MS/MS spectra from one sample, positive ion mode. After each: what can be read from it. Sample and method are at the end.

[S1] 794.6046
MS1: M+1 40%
(132.1383 8.8)[C7H18NO+] (184.0733 100.0)[C5H15NO4P+] (365.3055 6.3)[C23H41O3+] (605.5508 11.4)[C39H73O4+] (653.5495 31.5) (794.5992 5.7)[C46H85NO7P+ precursor]
-> Lipid: PC O-38:5 (C46H84NO7P, [M+H]+). Only the total of carbons and double bonds is known. Retention 539 s. Collision energy 22.5.

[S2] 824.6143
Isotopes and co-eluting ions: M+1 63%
(86.0967 3.4) (162.9558 5.5) (184.0734 100.0)[C5H15NO4P+] (765.4809 7.5) (824.6245 7.8)[C47H87NO8P+ precursor]
-> Ion formula C47H87NO8P+; adduct and structure open. Likely class: Glycerophospholipids. Estimated probability 0.99. Retention 534 s. Collision energy 22.5.

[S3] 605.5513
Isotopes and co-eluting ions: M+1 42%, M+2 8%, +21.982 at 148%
(57.0701 4.0)[C4H9+] (71.0856 11.1)[C5H11+] (81.0698 11.6)[C6H9+] (83.0855 10.5)[C6H11+] (95.0855 17.5)[C7H11+] (97.1012 9.4)[C7H13+] (109.1014 12.4)[C8H13+] (111.1172 4.9)[C8H15+] (265.2521 10.5)[C18H33O+] (605.5492 100.0)[C39H73O4+ precursor]
-> Ion formula C39H73O4+; adduct and structure open. Estimated probability 1.00. Retention 533 s. Collision energy 22.5.

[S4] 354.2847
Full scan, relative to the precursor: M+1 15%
(59.0494 5.5)[C3H7O+] (87.0440 4.1)[C4H7O2+] (103.0754 100.0)[C5H11O2+] (119.0704 5.3)[C5H11O3+] (163.1329 2.1) (175.1328 10.8)[C9H19O3+]
-> C17H40NO6+; most likely C17H36O6 as [M+NH4]+. No structure assigned. Estimated probability 0.93. Retention 536 s. Collision energy 22.5.
Structure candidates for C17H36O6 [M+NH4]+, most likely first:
- 24% CCCCOCCOCCOCOCCOCCOCCCC
- 76% other

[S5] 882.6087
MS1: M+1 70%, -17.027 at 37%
(247.2414 2.3) (341.3046 24.2)[C21H41O3+] (605.5508 100.0)[C39H73O4+]
-> Fragments are those of a phosphatidylinositol. Mass fits PI 36:1, C45H85O13P, as [M+NH4]+. Retention 535 s. Collision energy 22.5.

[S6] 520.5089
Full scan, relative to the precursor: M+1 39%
(54.8925 3.5) (181.9328 3.6) (236.2377 3.8) (252.2690 5.9)[C17H34N+] (264.2682 100.0)[C18H34N+] (282.2792 12.2)[C18H36NO+] (300.0877 4.0) (497.0237 3.5) (502.4996 15.2)[C34H64NO+] (520.5110 21.7)[C34H66NO2+ precursor]
-> Level 3: Cer 18:1;O2/16:0 | C34H67NO3 | [M+H-H2O]+. Double-bond positions are not determined. Retention 536 s. Collision energy 22.5.

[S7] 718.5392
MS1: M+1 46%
(81.0698 2.3) (95.0855 3.7) (97.1011 2.1) (109.1012 2.2) (184.0734 5.2)[C5H15NO4P+] (239.2370 2.9) (265.2526 4.0)[C18H33O+] (577.5191 100.0)[C37H69O4+] (603.5367 5.6)
-> Ion formula C39H77NO8P+; adduct and structure open. Likely class: Glycerophospholipids. Estimated probability 1.00. Retention 534 s. Collision energy 22.5.

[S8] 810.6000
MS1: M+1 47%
(86.0964 2.1) (184.0734 100.0)[C5H15NO4P+] (185.0767 2.9) (810.6011 5.3)[C46H85NO8P+ precursor]
-> Lipid PC 38:4 (C46H84NO8P, [M+H]+); chains and positions are not fixed. Estimated probability 0.98. Retention 539 s. Collision energy 22.5.

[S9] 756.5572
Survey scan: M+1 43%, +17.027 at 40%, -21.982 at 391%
(81.0699 2.3) (95.0853 4.4)[C7H11+] (109.1011 2.2) (184.0732 21.3)[C5H15NO4P+] (339.2895 19.9)[C21H39O3+] (615.5344 100.0)[C40H71O4+]
-> Ion formula C42H79NO8P+; adduct and structure open. Likely class: Glycerophospholipids. Estimated probability 1.00. Retention 535 s. Collision energy 22.5.

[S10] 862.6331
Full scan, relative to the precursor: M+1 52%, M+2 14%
(184.0734 100.0)[C5H15NO4P+] (198.0890 7.0)[C6H17NO4P+] (862.6202 4.2)
-> Level 3: PC 42:6 | C50H88NO8P | [M+H]+. Retention 540 s. Collision energy 22.5.

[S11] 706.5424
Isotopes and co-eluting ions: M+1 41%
(55.9153 2.3) (92.9657 3.1) (184.0733 100.0)[C5H15NO4P+] (331.7730 3.6) (565.5153 11.7) (577.5226 4.3) (706.5419 5.0)[C38H77NO8P+ precursor]
-> Fragments are those of a phosphatidylcholine. Mass fits PC 30:0, C38H76NO8P, as [M+H]+. Only the total of carbons and double bonds is known. Retention 535 s. Collision energy 22.5.

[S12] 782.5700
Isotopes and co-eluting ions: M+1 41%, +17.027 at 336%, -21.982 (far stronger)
(86.0964 40.2)[C5H12N+] (146.9818 100.0)[C2H5NaO4P+] (181.9169 5.0) (184.0735 89.8) (577.5159 21.5) (599.5015 89.3) (627.5327 26.7) (641.5432 6.6) (723.4952 71.5)[C39H73NaO8P+] (782.5668 83.4)[C42H82NNaO8P+ precursor]
-> Ion formula C42H82NNaO8P+; adduct and structure open. Likely class: Glycerophospholipids. Estimated probability 0.97. Retention 533 s. Collision energy 22.5.

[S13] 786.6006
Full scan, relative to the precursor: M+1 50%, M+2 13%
(184.0733 100.0)[C5H15NO4P+] (786.6006 5.6)[C44H85NO8P+ precursor]
-> Ion formula C44H85NO8P+; adduct and structure open. Likely class: Glycerophospholipids. Estimated probability 1.00. Retention 541 s. Collision energy 22.5.

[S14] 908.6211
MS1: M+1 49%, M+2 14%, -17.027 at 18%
(341.3034 5.1)[C21H41O3+] (631.5660 100.0)[C41H75O4+]
-> Level 3: PI 38:2 | C47H87O13P | [M+NH4]+. Retention 537 s. Collision energy 22.5.

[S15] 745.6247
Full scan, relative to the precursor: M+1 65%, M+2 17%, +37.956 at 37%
(184.0733 100.0)[C5H15NO4P+] (604.5347 9.5)
-> C42H86N2O6P+; most likely C42H85N2O6P as [M+H]+. No structure assigned. Estimated probability 1.00. Retention 533 s. Collision energy 22.5.

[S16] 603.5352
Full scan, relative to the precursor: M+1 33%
(81.0699 8.5)[C6H9+] (83.0856 9.4)[C6H11+] (95.0855 6.8)[C7H11+] (97.1011 7.1)[C7H13+] (109.1014 8.5)[C8H13+] (265.2527 24.6)[C18H33O+] (340.3080 6.1) (562.7266 6.1) (603.5324 100.0)[C39H71O4+ precursor]
-> C39H71O4+; most likely C39H72O5 as [M+H-H2O]+. No structure assigned. Estimated probability 0.93. Retention 539 s. Collision energy 22.5.

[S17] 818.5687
(184.0733 100.0)[C5H15NO4P+] (633.5696 3.4) (677.5505 13.6)[C45H73O4+]
-> Ion formula C47H81NO8P+; adduct and structure open. Likely class: Glycerophospholipids. Estimated probability 0.96. Retention 536 s. Collision energy 22.5.

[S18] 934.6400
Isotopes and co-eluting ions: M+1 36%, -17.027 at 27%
(73.0652 4.8)[C4H9O+] (657.5814 100.0)[C43H77O4+]
-> PI 40:3, C49H89O13P, [M+NH4]+; phosphatidylinositol by its class-specific fragments. Sum composition; the individual chains are not resolved. Retention 533 s. Collision energy 22.5.

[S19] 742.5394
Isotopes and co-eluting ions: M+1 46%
(57.0701 3.1) (71.0856 2.6) (81.0698 2.8) (93.0698 3.1) (95.0857 3.7) (177.1638 3.5) (205.1956 2.5) (313.2735 23.9)[C19H37O3+] (341.3046 19.6)[C21H41O3+] (601.5190 100.0)[C39H69O4+]
-> Fragments are those of a phosphatidylethanolamine. Mass fits PE 36:3, C41H76NO8P, as [M+H]+. Retention 534 s. Collision energy 22.5.

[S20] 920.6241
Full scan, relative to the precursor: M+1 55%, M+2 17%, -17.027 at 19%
(91.0444 2.3) (355.3207 37.1)[C22H43O3+] (377.6537 2.7) (429.2408 2.8) (643.5659 100.0)[C42H75O4+]
-> PI 39:3, C48H87O13P, [M+NH4]+; phosphatidylinositol by its class-specific fragments. Sum composition; the individual chains are not resolved. Retention 538 s. Collision energy 22.5.

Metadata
Source: Homo sapiens
MS platform: Thermo Q Exactive Orbitrap
Sample: treatment: untreated control; strain: HepG2; material: HepG2 cells; time: 24 h; method: Reversed phase; Acquity CSH C18 (100 x 2.1mm, 1.7um); variable: Control
Dataset: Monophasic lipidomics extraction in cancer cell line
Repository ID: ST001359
